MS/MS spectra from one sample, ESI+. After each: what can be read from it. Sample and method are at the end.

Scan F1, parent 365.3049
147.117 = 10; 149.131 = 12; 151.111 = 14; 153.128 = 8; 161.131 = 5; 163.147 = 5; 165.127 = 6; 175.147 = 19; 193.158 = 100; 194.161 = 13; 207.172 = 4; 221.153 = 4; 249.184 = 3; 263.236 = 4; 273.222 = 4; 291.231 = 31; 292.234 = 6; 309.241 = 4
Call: Assigned ions: 193.158 C13H21O+, 175.147 C13H19+. Likely formula C23H40O3 ([M+H]+, ion C23H41O3+). Confidence 0.96. Elutes at 5.3 min.

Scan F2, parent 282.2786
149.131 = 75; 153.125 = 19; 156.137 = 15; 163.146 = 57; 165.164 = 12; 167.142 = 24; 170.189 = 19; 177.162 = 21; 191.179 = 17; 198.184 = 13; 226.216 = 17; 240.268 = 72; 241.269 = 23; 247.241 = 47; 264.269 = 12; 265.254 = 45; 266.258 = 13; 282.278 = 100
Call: Likely formula C18H35NO ([M+H]+, ion C18H36NO+). Confidence 0.91. Elutes at 4.3 min.

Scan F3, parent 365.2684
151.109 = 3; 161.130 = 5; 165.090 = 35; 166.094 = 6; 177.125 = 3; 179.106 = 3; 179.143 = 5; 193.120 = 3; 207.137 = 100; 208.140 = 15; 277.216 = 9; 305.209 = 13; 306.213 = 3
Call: Likely formula C22H36O4 ([M+H]+, ion C22H37O4+). Confidence 0.93. Elutes at 4.6 min.

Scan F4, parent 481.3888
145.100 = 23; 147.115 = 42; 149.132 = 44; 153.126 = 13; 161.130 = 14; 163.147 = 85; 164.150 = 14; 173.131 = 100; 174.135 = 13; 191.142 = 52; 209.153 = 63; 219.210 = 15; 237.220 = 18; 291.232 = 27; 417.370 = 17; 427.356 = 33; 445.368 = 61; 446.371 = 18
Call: Likely formula C29H52O5 ([M+H]+, ion C29H53O5+). Confidence 0.79. Elutes at 5.3 min.

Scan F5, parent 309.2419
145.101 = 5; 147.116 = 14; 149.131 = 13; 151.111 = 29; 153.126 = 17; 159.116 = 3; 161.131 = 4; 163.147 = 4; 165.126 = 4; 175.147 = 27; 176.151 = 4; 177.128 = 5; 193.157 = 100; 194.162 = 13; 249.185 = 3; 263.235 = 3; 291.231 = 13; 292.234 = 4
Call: The ion is C19H33O3+. Confidence 1.00. Elutes at 3.2 min.

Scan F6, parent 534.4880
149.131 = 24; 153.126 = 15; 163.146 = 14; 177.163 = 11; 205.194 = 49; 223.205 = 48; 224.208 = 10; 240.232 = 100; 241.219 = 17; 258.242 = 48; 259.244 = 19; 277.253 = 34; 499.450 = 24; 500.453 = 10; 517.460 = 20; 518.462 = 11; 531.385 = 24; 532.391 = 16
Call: Fragment formulas: 258.242 C15H32NO2+, 240.232 C15H30NO+, 205.194 C15H25+. The ion is C34H64NO3+. Confidence 0.95. Elutes at 7.2 min.

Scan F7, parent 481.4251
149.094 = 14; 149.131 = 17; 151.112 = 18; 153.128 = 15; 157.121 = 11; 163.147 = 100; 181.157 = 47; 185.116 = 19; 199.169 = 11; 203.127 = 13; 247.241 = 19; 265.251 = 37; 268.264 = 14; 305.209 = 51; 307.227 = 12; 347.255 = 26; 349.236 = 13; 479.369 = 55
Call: [M+H]+ of C30H56O4: 3-[(Z)-octadec-9-enoyl]oxydodecanoic acid, CCCCCCCCC=CCCCCCCCC(=O)OC(CCCCCCCCC)CC(=O)O, or an isomer much like it. Confidence 0.91. Elutes at 5.9 min.

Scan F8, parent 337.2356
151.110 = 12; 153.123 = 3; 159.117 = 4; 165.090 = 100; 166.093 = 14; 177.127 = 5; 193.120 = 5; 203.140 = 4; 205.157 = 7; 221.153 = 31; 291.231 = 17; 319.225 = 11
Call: Main product ions: 221.153 C14H21O2+, 165.090 C10H13O2+, 151.110 C10H15O+. Likely formula C20H32O4 ([M+H]+, ion C20H33O4+). Confidence 0.96. Elutes at 3.2 min.

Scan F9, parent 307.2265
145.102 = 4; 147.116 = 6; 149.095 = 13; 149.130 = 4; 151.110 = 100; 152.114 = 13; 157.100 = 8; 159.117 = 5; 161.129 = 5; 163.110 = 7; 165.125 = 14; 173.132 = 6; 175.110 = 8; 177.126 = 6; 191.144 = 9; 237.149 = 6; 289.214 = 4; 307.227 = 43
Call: The ion is C19H31O3+. Confidence 1.00. Elutes at 4.8 min.

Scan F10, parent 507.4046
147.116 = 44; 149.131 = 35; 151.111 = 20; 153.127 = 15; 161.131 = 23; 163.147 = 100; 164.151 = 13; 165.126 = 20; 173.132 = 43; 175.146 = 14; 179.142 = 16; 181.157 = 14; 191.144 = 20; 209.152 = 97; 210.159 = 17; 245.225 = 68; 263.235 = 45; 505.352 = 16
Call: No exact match. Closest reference: *OC(CCCCCCCC)CC(=O)O with * = one 19:2 acyl chain ([M+H]+ 479.4095), shifted by +27.9949 (+CO). 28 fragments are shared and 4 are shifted. That gives C31H54O5 ([M+H]+). The scaffold is a hypothesis. Elutes at 5.5 min.

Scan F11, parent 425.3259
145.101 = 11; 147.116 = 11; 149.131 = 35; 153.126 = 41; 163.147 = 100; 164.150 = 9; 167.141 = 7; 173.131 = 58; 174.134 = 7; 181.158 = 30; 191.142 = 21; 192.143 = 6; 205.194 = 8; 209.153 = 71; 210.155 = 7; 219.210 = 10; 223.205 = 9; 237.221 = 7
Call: The ion is C25H45O5+. Confidence 0.99. Elutes at 4.6 min.

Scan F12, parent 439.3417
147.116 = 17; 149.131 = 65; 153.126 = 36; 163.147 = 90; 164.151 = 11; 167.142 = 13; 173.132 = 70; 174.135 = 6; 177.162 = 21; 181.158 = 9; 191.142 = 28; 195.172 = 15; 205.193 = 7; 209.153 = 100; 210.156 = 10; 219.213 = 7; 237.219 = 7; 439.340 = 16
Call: Likely formula C26H46O5 ([M+H]+, ion C26H47O5+). Confidence 0.95. Elutes at 4.9 min.

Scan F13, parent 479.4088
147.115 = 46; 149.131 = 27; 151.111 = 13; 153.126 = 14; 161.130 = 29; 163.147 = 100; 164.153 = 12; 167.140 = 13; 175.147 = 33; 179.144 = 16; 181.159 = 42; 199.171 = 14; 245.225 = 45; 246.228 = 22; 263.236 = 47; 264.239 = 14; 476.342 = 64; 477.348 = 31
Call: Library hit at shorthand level: *OC(CCCCCCCC)CC(=O)O with * = one 19:2 acyl chain | C30H54O4 | [M+H]+. The chain is known only by its carbons and double bonds. Elutes at 5.7 min.

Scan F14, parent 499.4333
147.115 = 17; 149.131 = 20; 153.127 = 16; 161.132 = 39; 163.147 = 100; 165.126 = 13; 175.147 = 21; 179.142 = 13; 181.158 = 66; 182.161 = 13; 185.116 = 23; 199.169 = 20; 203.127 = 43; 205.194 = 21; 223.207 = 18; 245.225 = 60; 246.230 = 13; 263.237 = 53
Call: The ion is best explained as C30H59O5+. Elutes at 5.7 min.

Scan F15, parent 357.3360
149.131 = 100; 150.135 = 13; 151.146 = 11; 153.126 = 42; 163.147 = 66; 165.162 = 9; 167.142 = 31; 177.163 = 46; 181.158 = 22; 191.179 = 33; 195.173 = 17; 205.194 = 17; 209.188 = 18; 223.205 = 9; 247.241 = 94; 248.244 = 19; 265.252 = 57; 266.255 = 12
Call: Fragments: 177.163 C13H21+, 153.126 C10H17O+. Likely formula C22H44O3 ([M+H]+, ion C22H45O3+). Confidence 0.99. Elutes at 5.4 min.

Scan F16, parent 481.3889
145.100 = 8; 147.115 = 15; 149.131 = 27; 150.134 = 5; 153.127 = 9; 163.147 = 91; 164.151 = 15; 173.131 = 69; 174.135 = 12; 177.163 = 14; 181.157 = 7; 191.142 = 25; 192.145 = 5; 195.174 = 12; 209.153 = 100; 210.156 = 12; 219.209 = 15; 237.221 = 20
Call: The ion is C29H53O5+. Confidence 0.94. Elutes at 5.8 min.

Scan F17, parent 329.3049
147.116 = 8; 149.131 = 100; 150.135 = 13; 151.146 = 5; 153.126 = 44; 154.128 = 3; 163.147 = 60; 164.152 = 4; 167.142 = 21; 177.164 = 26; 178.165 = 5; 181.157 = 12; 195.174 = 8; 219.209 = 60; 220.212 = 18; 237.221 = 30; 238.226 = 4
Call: Likely formula C20H40O3 ([M+H]+, ion C20H41O3+). Confidence 0.98. Elutes at 4.8 min.

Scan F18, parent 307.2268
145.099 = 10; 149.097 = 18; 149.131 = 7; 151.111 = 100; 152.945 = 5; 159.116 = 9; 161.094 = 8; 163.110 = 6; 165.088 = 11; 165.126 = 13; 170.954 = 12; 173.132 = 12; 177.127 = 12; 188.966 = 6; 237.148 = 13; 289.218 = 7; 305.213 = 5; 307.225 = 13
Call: The ion is C19H31O3+. Confidence 1.00. Elutes at 4.1 min.

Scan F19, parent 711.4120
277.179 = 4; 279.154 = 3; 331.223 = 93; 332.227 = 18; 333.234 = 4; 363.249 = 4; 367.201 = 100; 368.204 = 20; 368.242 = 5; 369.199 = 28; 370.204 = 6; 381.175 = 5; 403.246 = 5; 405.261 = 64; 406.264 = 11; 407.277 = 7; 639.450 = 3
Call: No confident match or formula. Elutes at 3.3 min.

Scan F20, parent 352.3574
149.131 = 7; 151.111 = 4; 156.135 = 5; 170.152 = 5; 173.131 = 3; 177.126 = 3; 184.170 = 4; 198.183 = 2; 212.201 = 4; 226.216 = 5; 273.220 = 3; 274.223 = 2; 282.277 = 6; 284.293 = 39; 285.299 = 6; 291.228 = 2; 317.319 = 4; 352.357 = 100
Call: Fragment formulas: 284.293 C18H38NO+, 282.277 C18H36NO+, 226.216 C14H28NO+, 212.201 C13H26NO+. The ion is C23H46NO+. Confidence 0.94. Elutes at 6.2 min.
Structure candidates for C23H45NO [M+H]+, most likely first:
- N-cyclopentyloctadecanamide, CCCCCCCCCCCCCCCCCC(=O)NC1CCCC1 (0.23)
- something else (0.77)

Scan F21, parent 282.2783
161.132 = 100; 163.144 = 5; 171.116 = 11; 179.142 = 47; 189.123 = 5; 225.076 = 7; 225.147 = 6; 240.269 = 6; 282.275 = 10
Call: No confident match or formula. Elutes at 2.6 min.

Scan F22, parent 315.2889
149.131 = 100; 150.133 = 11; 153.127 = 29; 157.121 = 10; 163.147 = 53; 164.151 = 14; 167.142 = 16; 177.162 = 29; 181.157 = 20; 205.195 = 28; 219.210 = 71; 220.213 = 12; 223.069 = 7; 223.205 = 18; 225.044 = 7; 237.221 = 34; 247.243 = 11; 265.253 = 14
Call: Likely formula C19H38O3 ([M+H]+, ion C19H39O3+). Confidence 0.97. Elutes at 4.4 min.

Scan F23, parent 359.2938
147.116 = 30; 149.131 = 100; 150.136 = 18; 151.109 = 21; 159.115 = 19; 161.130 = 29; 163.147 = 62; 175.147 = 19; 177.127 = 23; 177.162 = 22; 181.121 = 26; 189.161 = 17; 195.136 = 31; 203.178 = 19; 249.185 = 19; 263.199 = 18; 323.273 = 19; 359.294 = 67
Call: The ion is C24H39O2+. Confidence 1.00. Elutes at 3.1 min.

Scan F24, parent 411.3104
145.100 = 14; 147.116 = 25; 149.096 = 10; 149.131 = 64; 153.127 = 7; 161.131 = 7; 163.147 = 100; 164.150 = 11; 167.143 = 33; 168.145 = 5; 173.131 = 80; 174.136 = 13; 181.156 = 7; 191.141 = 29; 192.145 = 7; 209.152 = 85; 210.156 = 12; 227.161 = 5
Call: Likely formula C24H42O5 ([M+H]+, ion C24H43O5+). Confidence 0.93. Elutes at 4.3 min.

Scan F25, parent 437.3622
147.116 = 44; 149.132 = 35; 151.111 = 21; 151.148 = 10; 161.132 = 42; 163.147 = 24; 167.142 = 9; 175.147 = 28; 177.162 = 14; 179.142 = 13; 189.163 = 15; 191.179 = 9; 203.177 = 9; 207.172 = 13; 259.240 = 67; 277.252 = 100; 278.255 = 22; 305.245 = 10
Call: [M+H]+ of *OC(CCCCC)CC(=O)O with * = one 19:2 acyl chain, C27H48O4; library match, given at the level the spectrum supports. Elutes at 6.0 min.

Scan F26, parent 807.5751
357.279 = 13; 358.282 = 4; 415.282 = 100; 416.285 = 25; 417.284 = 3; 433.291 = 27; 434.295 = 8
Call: The ion is C48H80NaO8+. Confidence 0.97. Elutes at 1.9 min.

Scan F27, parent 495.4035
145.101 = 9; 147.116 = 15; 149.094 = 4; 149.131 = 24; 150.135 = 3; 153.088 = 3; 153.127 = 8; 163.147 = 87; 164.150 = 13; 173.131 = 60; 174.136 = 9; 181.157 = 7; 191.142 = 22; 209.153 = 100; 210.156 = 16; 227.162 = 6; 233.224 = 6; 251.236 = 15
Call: Fragment formulas: 251.236 C17H31O+, 209.153 C13H21O2+, 191.142 C13H19O+, 173.131 C13H17+, 147.116 C11H15+, 145.101 C11H13+. The ion is C30H55O5+. Confidence 0.96. Elutes at 6.0 min.

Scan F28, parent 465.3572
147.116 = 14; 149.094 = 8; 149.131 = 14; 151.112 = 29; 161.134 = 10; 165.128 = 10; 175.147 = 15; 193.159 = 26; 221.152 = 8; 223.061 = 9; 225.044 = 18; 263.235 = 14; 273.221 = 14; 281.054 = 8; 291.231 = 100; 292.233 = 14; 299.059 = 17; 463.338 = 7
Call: The ion is C28H49O5+. Confidence 0.96. Elutes at 5.0 min.

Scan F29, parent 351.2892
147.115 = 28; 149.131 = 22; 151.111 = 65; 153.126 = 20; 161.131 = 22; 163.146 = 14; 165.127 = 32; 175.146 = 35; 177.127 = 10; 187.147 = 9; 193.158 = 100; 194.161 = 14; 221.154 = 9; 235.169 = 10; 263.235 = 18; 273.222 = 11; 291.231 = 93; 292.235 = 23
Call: Likely formula C22H38O3 ([M+H]+, ion C22H39O3+). Confidence 0.93. Elutes at 5.0 min.

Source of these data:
Mass spectrometer: maXis
Preparation in this study: Chemically synthesized acyl ester mixtures; LC-MS/MS on Bruker maXis HD Q-ToF, Kinetex polar C18 column, water/acetonitrile with 0.1% formic acid gradient, positive mode.
Method: LC-MS/MS, maXis Q-ToF, positive mode
Run type: standard
Material: synthetic acyl ester mixture with fatty acid C19:2
Project: Synthetic mixtures of acyl esters
Keywords: acyl esters, lipid
Repository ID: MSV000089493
